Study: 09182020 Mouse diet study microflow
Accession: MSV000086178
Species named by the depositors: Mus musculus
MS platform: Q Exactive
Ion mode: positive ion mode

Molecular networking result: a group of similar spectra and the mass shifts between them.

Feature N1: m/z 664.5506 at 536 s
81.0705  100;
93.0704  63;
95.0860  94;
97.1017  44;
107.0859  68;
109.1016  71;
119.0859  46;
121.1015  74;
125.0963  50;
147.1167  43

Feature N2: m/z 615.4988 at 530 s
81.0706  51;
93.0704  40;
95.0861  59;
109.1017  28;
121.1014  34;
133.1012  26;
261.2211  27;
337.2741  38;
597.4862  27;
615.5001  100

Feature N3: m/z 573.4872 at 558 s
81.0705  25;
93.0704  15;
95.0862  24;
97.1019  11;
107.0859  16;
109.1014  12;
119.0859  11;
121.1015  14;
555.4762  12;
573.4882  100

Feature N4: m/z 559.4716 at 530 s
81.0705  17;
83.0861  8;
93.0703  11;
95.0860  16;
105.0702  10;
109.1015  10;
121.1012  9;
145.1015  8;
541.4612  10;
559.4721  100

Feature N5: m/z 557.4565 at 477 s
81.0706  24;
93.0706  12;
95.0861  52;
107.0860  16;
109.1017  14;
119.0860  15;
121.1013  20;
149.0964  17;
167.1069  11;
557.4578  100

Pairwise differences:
N3 to N2: +42.0116, +C2H2O
N5 to N2: +58.0423, +C3H6O
N4 to N2: +56.0272, +C3H4O
N3 to N1: +91.0634, +C3H9NO2

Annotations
N2: C39H67O5+; most likely C39H66O5 as [M+H]+. No structure assigned. Likely class: Glycerolipids.
N3: Composition C37H65O4+; not identified further. Confidence 0.99.
N5: Main product ions: 95.0861 C7H11+, 81.0706 C6H9+. Composition C36H61O4+; not identified further. Confidence 0.99.
N4: Composition C36H63O4+; not identified further. Likely class: Fatty Acyls.
N1: C40H74NO6+ fits the precursor and fragments; [M+NH4]+ of C40H70O6. Structure not assigned.
